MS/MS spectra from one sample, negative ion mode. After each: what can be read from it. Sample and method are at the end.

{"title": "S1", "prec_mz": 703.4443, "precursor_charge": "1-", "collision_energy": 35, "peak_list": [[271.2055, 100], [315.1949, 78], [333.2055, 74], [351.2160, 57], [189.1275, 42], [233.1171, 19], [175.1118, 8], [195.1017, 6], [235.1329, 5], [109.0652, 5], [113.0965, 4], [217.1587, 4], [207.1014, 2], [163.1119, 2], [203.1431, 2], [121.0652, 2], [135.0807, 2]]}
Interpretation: The ion is C40H63O10-. Class: Fatty Acyls. Estimated probability 1.00. Eluted at 9.4 min.
Fragment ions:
109.0652 C7H9O-
113.0965 C7H13O-
175.1118 C12H15O-
189.1275 C13H17O-
195.1017 C11H15O3-
233.1171 C14H17O3-
235.1329 C14H19O3-
271.2055 C19H27O-
315.1949 C20H27O3-
333.2055 C20H29O4-
351.2160 C20H31O5-

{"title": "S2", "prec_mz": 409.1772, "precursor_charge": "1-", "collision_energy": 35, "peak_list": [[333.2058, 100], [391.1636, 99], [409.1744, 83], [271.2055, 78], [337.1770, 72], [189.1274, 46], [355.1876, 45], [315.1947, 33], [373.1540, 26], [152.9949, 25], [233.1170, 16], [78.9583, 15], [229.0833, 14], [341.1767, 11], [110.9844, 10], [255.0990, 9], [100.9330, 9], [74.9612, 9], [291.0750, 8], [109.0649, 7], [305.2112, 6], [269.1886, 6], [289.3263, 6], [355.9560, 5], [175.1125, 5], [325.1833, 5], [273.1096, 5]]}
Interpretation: The ion is C20H31ClNaO5-. Another ion of the same compound would help confirm this. Estimated probability 0.98. Eluted at 9.4 min.
Fragment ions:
74.9612 HClNaO-
78.9583 CClO2-
109.0649 C7H9O-
175.1125 C12H15O-
189.1274 C13H17O-
233.1170 C14H17O3-
255.0990 C10H20ClO5-
269.1886 C19H25O-
271.2055 C19H27O-
273.1096 C14H18NaO4-
291.0750 C14H17ClNaO3-
305.2112 C19H29O3-
315.1947 C20H27O3- (H4ClNaO2 lost)
333.2058 C20H29O4- (H2ClNaO lost)
391.1636 C20H29ClNaO4- (H2O lost)
409.1744 C20H31ClNaO5- (precursor)

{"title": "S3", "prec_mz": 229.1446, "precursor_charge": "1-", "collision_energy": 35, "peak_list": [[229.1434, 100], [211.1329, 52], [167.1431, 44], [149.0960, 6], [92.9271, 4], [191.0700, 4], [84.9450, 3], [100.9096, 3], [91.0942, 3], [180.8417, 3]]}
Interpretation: The ion is C12H21O4-. Class: Fatty Acyls. Estimated probability 1.00. Eluted at 9.5 min.
Fragment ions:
149.0960 C10H13O- (C2H8O3 lost)
167.1431 C11H19O- (CH2O3 lost)
211.1329 C12H19O3- (H2O lost)
229.1434 C12H21O4- (precursor)

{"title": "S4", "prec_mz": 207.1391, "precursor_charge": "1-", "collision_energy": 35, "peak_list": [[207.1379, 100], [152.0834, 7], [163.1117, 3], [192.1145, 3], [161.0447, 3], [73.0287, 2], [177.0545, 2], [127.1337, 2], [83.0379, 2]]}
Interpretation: The ion is C13H19O2-. Estimated probability 0.94. Eluted at 9.6 min.
Fragment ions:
73.0287 C3H5O2-
152.0834 C9H12O2-•
163.1117 C11H15O- (C2H4O lost)
192.1145 C12H16O2-•
207.1379 C13H19O2- (precursor)

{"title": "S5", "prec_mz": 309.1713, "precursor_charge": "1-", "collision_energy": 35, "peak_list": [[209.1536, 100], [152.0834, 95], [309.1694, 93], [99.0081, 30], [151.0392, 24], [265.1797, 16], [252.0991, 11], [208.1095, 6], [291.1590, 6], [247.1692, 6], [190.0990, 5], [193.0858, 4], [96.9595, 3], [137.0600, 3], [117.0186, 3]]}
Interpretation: The ion is C17H25O5-. Estimated probability 1.00. Eluted at 9.6 min.
Fragment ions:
99.0081 C4H3O3-
151.0392 C8H7O3-
152.0834 C9H12O2-•
193.0858 C11H13O3-
209.1536 C13H21O2-
247.1692 C16H23O2- (CH2O3 lost)
252.0991 C13H16O5-•
265.1797 C16H25O3- (CO2 lost)
291.1590 C17H23O4- (H2O lost)
309.1694 C17H25O5- (precursor)

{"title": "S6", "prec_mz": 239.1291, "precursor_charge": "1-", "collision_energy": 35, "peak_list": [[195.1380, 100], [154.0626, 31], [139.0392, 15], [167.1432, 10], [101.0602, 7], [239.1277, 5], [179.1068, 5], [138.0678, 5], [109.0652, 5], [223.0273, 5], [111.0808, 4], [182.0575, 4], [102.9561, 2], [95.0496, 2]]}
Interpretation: Likely formula C13H20O4 ([M-H]-, ion C13H19O4-). Estimated probability 0.99. Eluted at 9.6 min.
Fragment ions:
101.0602 C5H9O2-
109.0652 C7H9O-
111.0808 C7H11O-
139.0392 C7H7O3-
154.0626 C8H10O3-•
167.1432 C11H19O- (C2O3 lost)
179.1068 C11H15O2- (C2H4O2 lost)
195.1380 C12H19O2- (CO2 lost)
239.1277 C13H19O4- (precursor)
Chance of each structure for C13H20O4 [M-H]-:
CC(C)CC(=O)C1=C(O)C(CC(C)C)OC1=O (0.07)
CC(C)(C)C(=O)C1(O)OC(=O)C=C1C(C)(C)C (in silico) (0.07)
other (0.86)

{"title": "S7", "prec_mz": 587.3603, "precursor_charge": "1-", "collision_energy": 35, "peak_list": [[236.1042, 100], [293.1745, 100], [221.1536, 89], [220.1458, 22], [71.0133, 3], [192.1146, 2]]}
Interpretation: Tentative composition C34H51O8-. Estimated probability 0.77. Eluted at 9.6 min.
Fragment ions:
220.1458 C14H20O2-•
221.1536 C14H21O2-
236.1042 C13H16O4-•
293.1745 C17H25O4-

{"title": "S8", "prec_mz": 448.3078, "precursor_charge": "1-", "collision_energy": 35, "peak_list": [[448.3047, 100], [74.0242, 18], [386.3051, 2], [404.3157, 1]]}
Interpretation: [M-H]- of C26H43NO5: Glycoursodeoxycholic acid, CC(CCC(=O)NCC(=O)O)C1CCC2C3C(O)CC4CC(O)CCC4(C)C3CCC12C, or an isomer much like it. Class: Steroids and steroid derivatives. Estimated probability 0.95. Eluted at 9.6 min.
Fragment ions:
74.0242 C2H4NO2-
386.3051 C25H40NO2- (CH2O3 lost)
448.3047 C26H42NO5- (precursor)
Chance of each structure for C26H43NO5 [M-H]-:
glycodeoxycholic acid, CC(CCC(=O)NCC(=O)O)C1CCC2C3CCC4CC(O)CCC4(C)C3CC(O)C12C (0.30)
Glycoursodeoxycholic acid, CC(CCC(=O)NCC(=O)O)C1CCC2C3C(O)CC4CC(O)CCC4(C)C3CCC12C (0.14)
Glycohyodeoxycholic acid, CC(CCC(=O)NCC(=O)O)C1CCC2C3CC(O)C4CC(O)CCC4(C)C3CCC12C (0.07)
other (0.49)

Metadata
Organism: Homo sapiens
Instrument: Thermo Fusion Tribrid Orbitrap
Material: colon biopsy
Clinical group: ulcerative colitis
Treatment: before FMT-AID
Run details: sample source: Biopsy; factor: Pre-FMT; chromatography: Reversed phase; ACQUITY UPLC CSH C18 (100 x 1 mm, 1.7 um)
Title: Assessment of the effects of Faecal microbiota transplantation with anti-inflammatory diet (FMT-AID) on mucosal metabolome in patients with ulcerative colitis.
